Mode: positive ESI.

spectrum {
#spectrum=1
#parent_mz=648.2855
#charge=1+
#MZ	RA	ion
85.029	88	C4H5O2+
127.039	37
145.049	50	C6H9O4+
195.029	186	C9H7O5+
207.102	37
213.039	47	C9H9O6+
233.081	142	C13H13O4+
251.091	999	C13H15O5+
289.143	219	C17H21O4+
307.154	89	C17H23O5+
451.195	42	C23H31O9+
}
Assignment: Likely formula C29H42O15 ([M+NH4]+, ion C29H46NO15+). Elutes at 304 s.

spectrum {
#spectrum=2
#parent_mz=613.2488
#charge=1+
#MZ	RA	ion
85.029	131	C4H5O2+
127.039	60	C6H7O3+
145.049	89	C6H9O4+
233.081	629	C13H13O4+
261.148	45	C16H21O3+
289.143	999	C17H21O4+
451.196	172	C23H31O9+
613.251	33	C29H41O14+ precursor
}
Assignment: Ion formula C29H41O14+; adduct and structure open. Elutes at 305 s.

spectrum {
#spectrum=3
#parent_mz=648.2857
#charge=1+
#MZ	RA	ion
85.029	72	C4H5O2+
127.039	46	C6H7O3+
145.049	48	C6H9O4+
195.029	214	C9H7O5+
207.102	50	C12H15O3+
213.039	38
233.080	124	C13H13O4+
251.091	999	C13H15O5+
289.143	190	C17H21O4+
307.152	98
451.198	52	C23H31O9+
469.207	33
}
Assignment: Likely formula C29H42O15 ([M+NH4]+, ion C29H46NO15+). Elutes at 305 s.

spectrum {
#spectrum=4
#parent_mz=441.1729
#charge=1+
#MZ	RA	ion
193.120	18	C10H18NaO2+
203.052	41	C6H12NaO6+
245.063	14
261.181	17
289.052	30	C9H14NaO9+
355.172	50	C16H28NaO7+ loss of C3H2O3
397.182	421	C18H30NaO8+ loss of CO2
441.173	999	C19H30NaO10+ precursor
}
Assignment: Likely formula C19H30O10 ([M+Na]+, ion C19H30NaO10+). Elutes at 306 s.

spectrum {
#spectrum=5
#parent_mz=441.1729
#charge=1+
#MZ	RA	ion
193.120	20	C10H18NaO2+
289.053	34	C9H14NaO9+
302.246	15
355.172	64	C16H28NaO7+ loss of C3H2O3
397.183	419	C18H30NaO8+ loss of CO2
441.172	999	C19H30NaO10+ precursor
}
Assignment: Likely formula C19H30O10 ([M+Na]+, ion C19H30NaO10+). Elutes at 311 s.

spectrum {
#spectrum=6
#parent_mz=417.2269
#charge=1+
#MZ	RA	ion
136.025	15
147.117	25	C11H15+
163.797	13
171.117	20	C13H15+
181.918	13
201.163	19	C15H21+
219.990	15
223.144	13
239.178	33
246.039	14
254.182	14
335.200	152	C23H27O2+ loss of CH6O4
345.184	39	C24H25O2+ loss of H8O4
353.211	70	C23H29O3+ loss of CH2O2 + H2O
363.194	104
381.205	23	C24H29O4+ loss of 2 H2O
399.218	18
417.227	999	C24H33O6+ precursor
}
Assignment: Likely formula C24H32O6 ([M+H]+, ion C24H33O6+). Class: Steroids and steroid derivatives. Elutes at 314 s.
Candidates for C24H32O6 [M+H]+, with the chance of each: Hellebrigenin, CC12CCC3C(CCC4(O)CC(O)CCC34C=O)C1(O)CCC2c1ccc(=O)oc1 (48%); Arenobufagin, CC12CCC(O)CC1CCC1C2C(O)C(=O)C2(C)C(c3ccc(=O)oc3)CCC12O (15%); CC12CCC3C(CCC4CC(O)CCC43C=O)C1(O)CC(O)C2c1ccc(=O)oc1 (9%); Desacetylcinobufotalin, CC12CCC(O)CC1(O)CCC1C2CCC2(C)C(c3ccc(=O)oc3)C(O)C3OC132 (5%); not listed (23%)

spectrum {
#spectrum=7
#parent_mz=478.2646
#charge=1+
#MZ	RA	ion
69.034	38
85.029	450	C4H5O2+
87.008	115	C3H3O3+
95.086	45	C7H11+
97.029	127	C5H5O2+
99.044	45	C5H7O2+
105.018	744	C3H5O4+
109.028	117	C6H5O2+
121.101	65	C9H13+
127.039	560	C6H7O3+
145.049	325	C6H9O4+
159.029	92	C6H7O5+
177.164	999	C13H21+
189.039	50	C7H9O6+
195.174	460	C13H23O+
231.050	349	C9H11O7+
249.060	153	C9H13O8+
}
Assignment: Likely formula C22H36O10 ([M+NH4]+, ion C22H40NO10+). Elutes at 316 s.

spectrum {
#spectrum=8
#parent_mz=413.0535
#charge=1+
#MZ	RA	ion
179.034	445	C9H7O4+
181.049	412	C9H9O4+
315.086	166	C17H15O6+ loss of H2O4S
332.088	39
333.096	999	C17H17O7+ loss of SO3
413.053	196	C17H17O10S+ precursor
}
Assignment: Best formula C17H16O10S as [M+H]+; not identified further. Elutes at 322 s.

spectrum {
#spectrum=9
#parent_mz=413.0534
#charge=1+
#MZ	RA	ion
155.070	39
179.034	383	C9H7O4+
181.049	365	C9H9O4+
315.085	133	C17H15O6+ loss of H2O4S
333.096	999	C17H17O7+ loss of SO3
413.052	179	C17H17O10S+ precursor
}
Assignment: Best formula C17H16O10S as [M+H]+; not identified further. Elutes at 323 s.

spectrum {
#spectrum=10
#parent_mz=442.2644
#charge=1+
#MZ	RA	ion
57.034	87	C3H5O+
61.029	55	C2H5O2+
69.034	127	C4H5O+
73.029	492	C3H5O2+
85.029	808	C4H5O2+
97.029	514	C5H5O2+
109.029	67	C6H5O2+
115.039	342	C5H7O3+
127.039	529	C6H7O3+
133.049	647	C5H9O4+
145.049	999	C6H9O4+
163.060	279	C6H11O5+
208.247	48
223.060	92	C11H11O5+
241.072	87
259.083	97
337.660	111
337.699	56
}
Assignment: Neutral formula C19H36O10 ([M+NH4]+); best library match 2-octoxy-6-[[(2S,3R,4S,5R)-3,4,5-trihydroxyoxan-2-yl]oxymethyl]oxane-3,4,5-triol, SMILES C(CC)CCCCCOC1OC(COC2OCC(O)C(O)C2O)C(O)C(O)C1O. No standard was run, so an isomer is possible. Compound class: Fatty Acyls. Elutes at 326 s.

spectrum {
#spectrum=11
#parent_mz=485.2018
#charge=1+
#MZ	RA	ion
85.029	132	C4H5O2+
97.029	33
127.039	40
145.049	42	C6H9O4+
195.028	88	C9H7O5+
205.086	96	C12H13O3+
223.096	55	C12H15O4+
233.080	37
249.075	505	C13H13O5+
251.091	158	C13H15O5+
261.148	145	C16H21O3+
267.086	341	C13H15O6+
277.143	43	C16H21O4+
287.127	44	C17H19O4+
305.138	999	C17H21O5+
323.148	427	C17H23O6+
485.201	118	C23H33O11+ precursor
}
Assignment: Ion formula probably C23H33O11+. Elutes at 326 s.

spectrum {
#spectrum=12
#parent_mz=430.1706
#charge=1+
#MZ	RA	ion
61.900	56
69.034	86	C4H5O+
85.029	854	C4H5O2+
87.008	102	C3H3O3+
97.029	313	C5H5O2+
99.044	155	C5H7O2+
105.018	493	C3H5O4+
108.045	149
109.029	339	C6H5O2+
126.054	56
127.039	999	C6H7O3+
145.049	631	C6H9O4+
147.028	66
159.028	449	C6H7O5+
177.039	63	C6H9O6+
189.090	69	C12H13O2+
213.039	68	C9H9O6+
231.049	270	C9H11O7+
}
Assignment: Likely formula C19H24O10 ([M+NH4]+, ion C19H28NO10+). Elutes at 328 s.
Candidates for C19H24O10 [M+NH4]+, with the chance of each: C=CCc1ccc(OC2OC(COC(=O)CC(=O)O)C(O)C(O)C2O)c(OC)c1 (26%); not listed (74%)

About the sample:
Source: Adromischus cristatus
MS platform: Orbitrap Fusion
Material: flower
Setting: botanical garden, adult live plants
Data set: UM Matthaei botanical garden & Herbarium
